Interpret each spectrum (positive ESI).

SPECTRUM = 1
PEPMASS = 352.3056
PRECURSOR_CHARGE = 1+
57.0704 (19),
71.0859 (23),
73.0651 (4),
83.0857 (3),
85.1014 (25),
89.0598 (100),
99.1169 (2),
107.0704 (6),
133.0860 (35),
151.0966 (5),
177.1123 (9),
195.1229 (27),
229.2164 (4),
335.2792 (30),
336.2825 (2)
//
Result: Ion C18H42NO5+, likely [M+NH4]+ of C18H38O5; structure open. Class: Organooxygen compounds. Confidence 0.97. It comes off at 312 s.
Candidates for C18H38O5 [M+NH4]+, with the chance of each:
  2-[2-[2-(2-decoxyethoxy)ethoxy]ethoxy]ethanol, CCCCCCCCCCOCCOCCOCCOCCO, p=37%
  2-[2-[2-[2-(8-methylnonoxy)ethoxy]ethoxy]ethoxy]ethanol, CC(C)CCCCCCCOCCOCCOCCOCCO, p=5%
  none of these, p=58%
Peaks:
  335.2792: C18H39O5+ loss of NH3
  195.1229: C8H19O5+
  151.0966: C6H15O4+
  107.0704: C4H11O3+
  85.1014: C6H13+
  71.0859: C5H11+
  57.0704: C4H9+

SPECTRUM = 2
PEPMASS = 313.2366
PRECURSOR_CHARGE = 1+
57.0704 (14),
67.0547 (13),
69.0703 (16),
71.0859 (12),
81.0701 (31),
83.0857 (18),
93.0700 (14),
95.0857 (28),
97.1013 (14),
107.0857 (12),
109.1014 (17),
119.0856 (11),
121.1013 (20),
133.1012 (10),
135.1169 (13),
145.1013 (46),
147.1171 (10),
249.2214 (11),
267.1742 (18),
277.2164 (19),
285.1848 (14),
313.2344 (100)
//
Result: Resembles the [M+H-H2O]+ spectrum of FA 18:2;O3 (m/z 311.2217); the precursor differs by +H2. 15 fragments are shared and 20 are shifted. Ion formula C18H33O4+. The scaffold is a hypothesis. It comes off at 311 s.
Peaks:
  313.2344: precursor
  277.2164: C18H29O2+ loss of 2 H2O
  147.1171: C11H15+
  145.1013: C11H13+
  135.1169: C10H15+
  119.0856: C9H11+
  109.1014: C8H13+
  107.0857: C8H11+
  97.1013: C7H13+
  95.0857: C7H11+
  93.0700: C7H9+
  83.0857: C6H11+
  81.0701: C6H9+
  71.0859: C5H11+
  69.0703: C5H9+
  67.0547: C5H7+
  57.0704: C4H9+

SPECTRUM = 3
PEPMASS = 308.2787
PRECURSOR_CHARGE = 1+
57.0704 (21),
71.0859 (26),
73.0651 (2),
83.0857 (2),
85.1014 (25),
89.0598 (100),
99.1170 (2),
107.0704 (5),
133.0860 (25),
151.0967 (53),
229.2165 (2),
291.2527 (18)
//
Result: Ion C16H38NO4+, likely [M+NH4]+ of C16H34O4; structure open. Class: Organooxygen compounds. Confidence 0.98. It comes off at 312 s.
Candidates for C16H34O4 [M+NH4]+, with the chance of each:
  2-[2-(2-decoxyethoxy)ethoxy]ethanol, CCCCCCCCCCOCCOCCOCCO, p=49%
  2-[2-[2-(8-methylnonoxy)ethoxy]ethoxy]ethanol, CC(C)CCCCCCCOCCOCCOCCO, p=14%
  2-[2-[2-(3-methylnonoxy)ethoxy]ethoxy]ethanol, CCCCCCC(C)CCOCCOCCOCCO, p=6%
  2-[2-[2-(7-methylnonoxy)ethoxy]ethoxy]ethanol, CCC(C)CCCCCCOCCOCCOCCO, p=4%
  none of these, p=27%
Peaks:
  291.2527: C16H35O4+ loss of NH3
  151.0967: C6H15O4+
  107.0704: C4H11O3+
  85.1014: C6H13+
  71.0859: C5H11+
  57.0704: C4H9+

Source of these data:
Species: Homo sapiens
Mass spectrometer: Q Exactive
Method: C18 positive ESI, Q Exactive
Clinical group: healthy
Extract: ethanol-water (9:1)
Material: vagina
Dataset: Amerindians UrbanizationGradient
Keywords: feces, urine, skin, urban
